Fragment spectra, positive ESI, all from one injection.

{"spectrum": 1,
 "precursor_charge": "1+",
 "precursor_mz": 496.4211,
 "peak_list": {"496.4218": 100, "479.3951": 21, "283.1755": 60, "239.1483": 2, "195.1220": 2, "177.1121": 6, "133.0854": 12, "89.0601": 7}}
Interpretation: Likely formula C26H54O7 ([M+NH4]+, ion C26H58NO7+). Class: Organooxygen compounds. (p = 0.99). tR 2.5 min.
Fragment ions: 283.1755: C12H27O7+ | 479.3951: C26H55O7+ (loss of NH3) | 496.4218: C26H58NO7+ (precursor)
Possible structures for C26H54O7 [M+NH4]+ (probability): 3,6,9,12,15,18-Hexaoxadotriacontan-1-ol, CCCCCCCCCCCCCCOCCOCCOCCOCCOCCOCCO 30% | CCCCCCCCCCCCC(C)OCCOCCOCCOCCOCCOCCO (in silico) 7% | something else 63%

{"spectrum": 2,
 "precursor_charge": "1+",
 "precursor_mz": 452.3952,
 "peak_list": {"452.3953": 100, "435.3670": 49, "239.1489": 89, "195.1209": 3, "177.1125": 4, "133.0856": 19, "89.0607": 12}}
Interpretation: Likely formula C24H50O6 ([M+NH4]+, ion C24H54NO6+). Class: Organooxygen compounds. (p = 0.98). tR 2.6 min.
Fragment ions: 239.1489: C10H23O6+ | 435.3670: C24H51O6+ (loss of NH3) | 452.3953: C24H54NO6+ (precursor)
Possible structures for C24H50O6 [M+NH4]+ (probability): CCCCCCCCCCCCCCOCCOCCOCCOCCOCCO 43% | CCCCCCCCCCCCC(C)OCCOCCOCCOCCOCCO (in silico) 5% | something else 52%

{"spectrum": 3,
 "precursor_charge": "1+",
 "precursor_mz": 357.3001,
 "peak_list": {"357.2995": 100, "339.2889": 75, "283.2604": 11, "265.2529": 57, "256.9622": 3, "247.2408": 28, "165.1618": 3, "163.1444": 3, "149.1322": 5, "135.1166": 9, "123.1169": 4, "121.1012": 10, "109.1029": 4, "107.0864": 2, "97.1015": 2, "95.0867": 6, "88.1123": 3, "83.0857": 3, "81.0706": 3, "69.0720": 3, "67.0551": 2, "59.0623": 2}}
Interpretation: MG 18:1, C21H40O4, [M+H]+ (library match). Double-bond position and branching are not determined. tR 2.9 min.
Fragment ions: 81.0706: C6H9+ | 83.0857: C6H11+ | 97.1015: C7H13+ | 107.0864: C8H11+ | 121.1012: C9H13+ | 123.1169: C9H15+ | 135.1166: C10H15+ | 149.1322: C11H17+ | 247.2408: C18H31+ | 265.2529: C18H33O+ (loss of C3H8O3) | 339.2889: C21H39O3+ (loss of H2O) | 357.2995: C21H41O4+ (precursor)

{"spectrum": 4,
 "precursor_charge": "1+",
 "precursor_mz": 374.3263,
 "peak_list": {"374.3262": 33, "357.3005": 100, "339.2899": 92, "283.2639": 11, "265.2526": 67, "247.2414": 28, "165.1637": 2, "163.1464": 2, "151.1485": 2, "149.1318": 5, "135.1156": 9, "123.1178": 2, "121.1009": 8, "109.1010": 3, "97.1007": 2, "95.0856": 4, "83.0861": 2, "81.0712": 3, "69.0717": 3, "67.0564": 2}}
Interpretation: [M+NH4]+ of MG 18:1, C21H40O4. (p = 0.91). tR 2.9 min.
Fragment ions: 121.1009: C9H13+ | 149.1318: C11H17+ | 247.2414: C18H31+ | 265.2526: C18H33O+ | 283.2639: C18H35O2+ (loss of C3H9NO2) | 339.2899: C21H39O3+ (loss of H2O + NH3) | 357.3005: C21H41O4+ (loss of NH3) | 374.3262: C21H44NO4+ (precursor)

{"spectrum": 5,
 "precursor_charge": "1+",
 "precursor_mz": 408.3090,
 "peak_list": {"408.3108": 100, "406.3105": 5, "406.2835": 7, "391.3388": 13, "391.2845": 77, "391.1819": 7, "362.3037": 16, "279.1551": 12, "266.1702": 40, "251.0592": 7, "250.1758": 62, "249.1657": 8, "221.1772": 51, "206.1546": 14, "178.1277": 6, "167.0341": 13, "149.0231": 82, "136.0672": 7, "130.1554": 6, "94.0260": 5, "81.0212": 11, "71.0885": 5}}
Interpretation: Composition C24H42NO4+; not identified further. (p = 0.99). tR 3.1 min.
Fragment ions: 149.0231: C8H5O3+ | 167.0341: C8H7O4+ | 206.1546: C13H20NO+ | 221.1772: C14H23NO+• | 362.3037: C23H40NO2+ (loss of CH2O2) | 391.2845: C24H39O4+ (loss of NH3) | 408.3108: C24H42NO4+ (precursor)

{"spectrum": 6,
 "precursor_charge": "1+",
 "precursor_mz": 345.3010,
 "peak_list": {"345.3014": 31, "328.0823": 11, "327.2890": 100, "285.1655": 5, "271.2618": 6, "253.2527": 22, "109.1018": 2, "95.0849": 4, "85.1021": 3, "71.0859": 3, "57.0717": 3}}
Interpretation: Composition C20H41O4+; not identified further. (p = 1.00). tR 3.2 min.
Fragment ions: 95.0849: C7H11+ | 253.2527: C17H33O+ (loss of C3H8O3) | 271.2618: C17H35O2+ (loss of C3H6O2) | 327.2890: C20H39O3+ (loss of H2O) | 345.3014: C20H41O4+ (precursor)

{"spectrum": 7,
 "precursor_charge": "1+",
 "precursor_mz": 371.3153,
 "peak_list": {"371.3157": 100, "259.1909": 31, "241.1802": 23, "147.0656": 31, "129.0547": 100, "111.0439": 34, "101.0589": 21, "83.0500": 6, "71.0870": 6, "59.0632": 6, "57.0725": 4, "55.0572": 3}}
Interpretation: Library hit: Di(2-ethylhexyl) adipate; C22H42O4; [M+H]+; CCCCC(CC)COC(=O)CCCCC(=O)OCC(CC)CCCC. tR 3.4 min.
Fragment ions: 83.0500: C5H7O+ | 101.0589: C5H9O2+ | 111.0439: C6H7O2+ | 129.0547: C6H9O3+ | 147.0656: C6H11O4+ | 241.1802: C14H25O3+ from *C(=O)CCCCC(=O)OCC(CC)CCCC | 259.1909: C14H27O4+ from *OC(=O)CCCCC(=O)OCC(CC)CCCC | 371.3157: C22H43O4+ (precursor)

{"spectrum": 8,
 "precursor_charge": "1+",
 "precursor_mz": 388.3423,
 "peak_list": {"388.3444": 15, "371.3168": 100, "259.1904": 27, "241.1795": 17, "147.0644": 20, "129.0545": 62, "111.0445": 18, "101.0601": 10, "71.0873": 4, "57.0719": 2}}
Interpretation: Composition C22H46NO4+; not identified further. (p = 1.00). tR 3.4 min.
Fragment ions: 101.0601: C5H9O2+ | 111.0445: C6H7O2+ | 129.0545: C6H9O3+ | 147.0644: C6H11O4+ | 259.1904: C14H27O4+ | 371.3168: C22H43O4+ (loss of NH3) | 388.3444: C22H46NO4+ (precursor)

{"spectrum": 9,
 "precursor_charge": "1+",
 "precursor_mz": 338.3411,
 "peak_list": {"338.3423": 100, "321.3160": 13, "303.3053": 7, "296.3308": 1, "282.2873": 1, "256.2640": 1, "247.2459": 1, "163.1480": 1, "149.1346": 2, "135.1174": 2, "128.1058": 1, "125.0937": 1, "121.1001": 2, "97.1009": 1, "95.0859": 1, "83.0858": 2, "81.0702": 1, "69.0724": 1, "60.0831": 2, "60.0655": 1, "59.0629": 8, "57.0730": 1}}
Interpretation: Composition C22H44NO+; not identified further. (p = 0.99). tR 4.5 min.
Fragment ions: 81.0702: C6H9+ | 83.0858: C6H11+ | 95.0859: C7H11+ | 97.1009: C7H13+ | 135.1174: C10H15+ | 163.1480: C12H19+ | 256.2640: C16H34NO+ (loss of C6H10) | 296.3308: C20H42N+ (loss of C2H2O) | 303.3053: C22H39+ (loss of H2O + NH3) | 321.3160: C22H41O+ (loss of NH3) | 338.3423: C22H44NO+ (precursor)

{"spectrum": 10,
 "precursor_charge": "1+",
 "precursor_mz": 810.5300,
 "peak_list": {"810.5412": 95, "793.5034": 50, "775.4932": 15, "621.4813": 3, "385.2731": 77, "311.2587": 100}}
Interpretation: Likely formula C44H73O10P ([M+NH4]+, ion C44H77NO10P+). (p = 0.98). tR 4.6 min.
Fragment ions: 311.2587: C19H35O3+ | 775.4932: C44H72O9P+ (loss of H2O + NH3) | 793.5034: C44H74O10P+ (loss of NH3)

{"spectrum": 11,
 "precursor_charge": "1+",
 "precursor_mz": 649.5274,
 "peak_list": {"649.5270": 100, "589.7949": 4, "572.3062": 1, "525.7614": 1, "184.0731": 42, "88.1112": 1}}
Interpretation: Fragments are those of a sphingomyelin. Mass fits SM 30:0;O2, C35H73N2O6P, as [M+H]+. Only the total of carbons and double bonds is known. tR 4.7 min.
Fragment ions: 184.0731: C5H15NO4P+ | 649.5270: C35H74N2O6P+ (precursor)

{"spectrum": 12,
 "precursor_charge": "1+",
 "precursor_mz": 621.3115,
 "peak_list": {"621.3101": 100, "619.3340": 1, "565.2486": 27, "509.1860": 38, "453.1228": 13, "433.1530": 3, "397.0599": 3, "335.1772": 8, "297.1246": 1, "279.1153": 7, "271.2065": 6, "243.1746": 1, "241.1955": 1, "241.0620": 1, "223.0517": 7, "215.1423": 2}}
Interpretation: Likely formula C33H50O7P2 ([M+H]+, ion C33H51O7P2+). Class: Benzene and substituted derivatives. (p = 0.94). tR 4.7 min.
Fragment ions: 215.1423: C15H19O+ | 223.0517: C11H12O3P+ | 271.2065: C19H27O+ | 335.1772: C19H28O3P+ | 397.0599: C17H19O7P2+ | 433.1530: C19H31O7P2+ | 453.1228: C21H27O7P2+ | 509.1860: C25H35O7P2+ | 565.2486: C29H43O7P2+ (loss of C4H8) | 621.3101: C33H51O7P2+ (precursor)
Possible structures for C33H50O7P2 [M+H]+ (probability): CC(C)(C)c1ccc(OP2OCC3(CO2)COP(=O)(Oc2ccc(C(C)(C)C)cc2C(C)(C)C)OC3)c(C(C)(C)C)c1 30% | CC(C)(C)c1ccc(OP2(=O)OCC3(CO2)COP(=O)(c2ccc(C(C)(C)C)cc2C(C)(C)C)OC3)c(C(C)(C)C)c1 (in silico) 4% | something else 66%

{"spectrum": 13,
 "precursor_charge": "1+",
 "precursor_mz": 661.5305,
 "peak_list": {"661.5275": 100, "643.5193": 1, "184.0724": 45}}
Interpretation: Likely formula C36H73N2O6P ([M+H]+, ion C36H74N2O6P+). (p = 0.99). tR 4.7 min.
Fragment ions: 184.0724: C5H15NO4P+ | 661.5275: C36H74N2O6P+ (precursor)

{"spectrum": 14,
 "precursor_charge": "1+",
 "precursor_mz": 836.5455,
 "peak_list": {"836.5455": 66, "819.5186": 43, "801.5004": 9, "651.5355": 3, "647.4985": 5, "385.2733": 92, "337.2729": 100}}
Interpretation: Likely formula C46H75O10P ([M+NH4]+, ion C46H79NO10P+). (p = 0.98). tR 4.8 min.
Fragment ions: 337.2729: C21H37O3+ | 819.5186: C46H76O10P+ (loss of NH3) | 836.5455: C46H79NO10P+ (precursor)

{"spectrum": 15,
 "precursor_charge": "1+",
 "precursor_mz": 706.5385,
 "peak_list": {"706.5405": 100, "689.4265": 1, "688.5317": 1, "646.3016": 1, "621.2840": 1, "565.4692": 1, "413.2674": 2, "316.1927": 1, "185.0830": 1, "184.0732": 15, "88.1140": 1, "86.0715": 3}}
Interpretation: Lipid: PC 30:0 (C38H76NO8P, [M+H]+). Only the total of carbons and double bonds is known. tR 4.9 min.
Fragment ions: 184.0732: C5H15NO4P+ | 316.1927: C19H26NO3+ | 413.2674: C19H42O7P+ | 688.5317: C38H75NO7P+ (loss of H2O) | 706.5405: C38H77NO8P+ (precursor)

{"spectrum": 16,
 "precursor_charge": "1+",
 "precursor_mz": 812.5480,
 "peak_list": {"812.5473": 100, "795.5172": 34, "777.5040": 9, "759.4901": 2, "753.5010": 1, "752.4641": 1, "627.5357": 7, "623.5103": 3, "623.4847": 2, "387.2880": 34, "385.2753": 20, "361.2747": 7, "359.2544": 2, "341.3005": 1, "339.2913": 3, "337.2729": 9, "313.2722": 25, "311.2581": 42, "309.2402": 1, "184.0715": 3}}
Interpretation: Composition C44H79NO10P+; not identified further. (p = 0.99). tR 5.0 min.
Fragment ions: 311.2581: C19H35O3+ | 313.2722: C19H37O3+ | 337.2729: C21H37O3+ | 339.2913: C21H39O3+ | 361.2747: C23H37O3+ | 385.2753: C25H37O3+ | 387.2880: C25H39O3+ | 623.4847: C37H67O7+ | 627.5357: C41H71O4+ | 777.5040: C44H74O9P+ (loss of H2O + NH3) | 795.5172: C44H76O10P+ (loss of NH3) | 812.5473: C44H79NO10P+ (precursor)

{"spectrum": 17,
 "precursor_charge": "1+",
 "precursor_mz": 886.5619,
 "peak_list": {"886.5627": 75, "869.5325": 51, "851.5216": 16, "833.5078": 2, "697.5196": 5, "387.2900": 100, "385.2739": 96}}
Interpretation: Likely formula C50H77O10P ([M+NH4]+, ion C50H81NO10P+). Class: Glycerophospholipids. (p = 0.98). tR 5.1 min.
Fragment ions: 387.2900: C25H39O3+ | 851.5216: C50H76O9P+ (loss of H2O + NH3) | 869.5325: C50H78O10P+ (loss of NH3) | 886.5627: C50H81NO10P+ (precursor)

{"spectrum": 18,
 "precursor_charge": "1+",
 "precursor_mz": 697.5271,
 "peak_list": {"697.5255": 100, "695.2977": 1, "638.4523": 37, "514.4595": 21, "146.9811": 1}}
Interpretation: [M+Na]+ of SM 32:1;O2, C37H75N2O6P. (p = 0.96). tR 5.1 min.
Fragment ions: 638.4523: C34H66NNaO6P+ (loss of C3H9N) | 697.5255: C37H75N2NaO6P+ (precursor)

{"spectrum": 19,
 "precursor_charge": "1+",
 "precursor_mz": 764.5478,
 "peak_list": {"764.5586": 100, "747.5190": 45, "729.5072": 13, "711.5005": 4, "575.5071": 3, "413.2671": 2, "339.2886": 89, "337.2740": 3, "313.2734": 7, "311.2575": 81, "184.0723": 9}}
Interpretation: Ion formula probably C40H79NO10P+. tR 5.2 min.
Fragment ions: 184.0723: C5H15NO4P+ | 311.2575: C19H35O3+ | 313.2734: C19H37O3+ | 339.2886: C21H39O3+ | 711.5005: C40H72O8P+ (loss of 2 H2O + NH3) | 729.5072: C40H74O9P+ (loss of H2O + NH3) | 747.5190: C40H76O10P+ (loss of NH3)

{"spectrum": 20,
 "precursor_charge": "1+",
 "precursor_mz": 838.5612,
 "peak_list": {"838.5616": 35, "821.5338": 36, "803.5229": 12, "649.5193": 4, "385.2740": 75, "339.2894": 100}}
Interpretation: Ion formula probably C46H81NO10P+. tR 5.2 min.
Fragment ions: 339.2894: C21H39O3+ | 385.2740: C25H37O3+ | 803.5229: C46H76O9P+ (loss of H2O + NH3) | 821.5338: C46H78O10P+ (loss of NH3) | 838.5616: C46H81NO10P+ (precursor)

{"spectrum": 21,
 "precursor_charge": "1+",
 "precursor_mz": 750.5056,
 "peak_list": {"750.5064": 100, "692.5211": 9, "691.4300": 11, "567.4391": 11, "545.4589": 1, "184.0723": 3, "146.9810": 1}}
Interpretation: Likely formula C40H74NO8P ([M+Na]+, ion C40H74NNaO8P+). Class: Glycerophospholipids. (p = 0.97). tR 5.4 min.
Fragment ions: 146.9810: C2H5NaO4P+ | 691.4300: C37H65NaO8P+ (loss of C3H9N) | 750.5064: C40H74NNaO8P+ (precursor)

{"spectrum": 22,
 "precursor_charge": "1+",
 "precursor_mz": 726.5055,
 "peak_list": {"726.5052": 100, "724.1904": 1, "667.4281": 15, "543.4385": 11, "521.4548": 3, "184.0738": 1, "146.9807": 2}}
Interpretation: [M+Na]+ of PC 30:1, C38H74NO8P. (p = 0.98). tR 5.4 min.
Fragment ions: 667.4281: C35H65NaO8P+ (loss of C3H9N) | 726.5052: C38H74NNaO8P+ (precursor)

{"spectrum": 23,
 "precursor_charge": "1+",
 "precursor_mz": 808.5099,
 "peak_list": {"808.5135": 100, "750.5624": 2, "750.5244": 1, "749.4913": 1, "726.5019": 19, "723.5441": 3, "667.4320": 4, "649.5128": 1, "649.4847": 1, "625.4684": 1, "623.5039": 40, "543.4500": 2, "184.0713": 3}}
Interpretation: Level 3: PS 38:6 | C44H74NO10P | [M+H]+. Sum composition; the individual chains are not resolved. tR 5.4 min.
Fragment ions: 667.4320: C37H64O8P+ | 808.5135: C44H75NO10P+ (precursor)

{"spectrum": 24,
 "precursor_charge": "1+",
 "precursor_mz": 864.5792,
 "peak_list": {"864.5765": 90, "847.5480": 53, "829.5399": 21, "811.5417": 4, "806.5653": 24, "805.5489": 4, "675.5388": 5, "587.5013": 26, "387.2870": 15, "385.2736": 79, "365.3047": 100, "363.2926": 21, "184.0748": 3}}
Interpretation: Composition C48H83NO10P+; not identified further. (p = 0.91). tR 5.4 min.
Fragment ions: 363.2926: C26H37N+• | 365.3047: C23H41O3+ | 587.5013: C38H67O4+ | 806.5653: C46H81NO8P+ (loss of C2H2O2) | 829.5399: C48H78O9P+ (loss of H2O + NH3) | 847.5480: C48H80O10P+ (loss of NH3) | 864.5765: C48H83NO10P+ (precursor)

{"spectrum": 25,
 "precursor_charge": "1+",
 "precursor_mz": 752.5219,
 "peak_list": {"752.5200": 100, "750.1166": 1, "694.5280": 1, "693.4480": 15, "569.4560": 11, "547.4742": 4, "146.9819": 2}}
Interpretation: Likely formula C40H76NO8P ([M+Na]+, ion C40H76NNaO8P+). (p = 0.98). tR 5.5 min.
Fragment ions: 146.9819: C2H5NaO4P+ | 547.4742: C35H63O4+ | 693.4480: C37H67NaO8P+ (loss of C3H9N) | 752.5200: C40H76NNaO8P+ (precursor)

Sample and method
Species: Homo sapiens
Study design: Lipidomics of HuH-7_Lok liver cell lines with stable overexpression or shRNA knockdown of NAFLD-associated genes such as PNPLA3, GCKR, PPP1R3B and TM6SF2. All cells were loaded with oleate-BSA before collection. The design compares modified lines with vector or non-targeting controls.
Sample: dose: 200 µM oleate for 24 h; medium: delipidated serum DMEM; material: HuH-7_Lok liver cell line cells; treatment: BSA-oleate; genotype: PPP1R3B knockdown (shRNA); strain: HuH-7_Lok
Data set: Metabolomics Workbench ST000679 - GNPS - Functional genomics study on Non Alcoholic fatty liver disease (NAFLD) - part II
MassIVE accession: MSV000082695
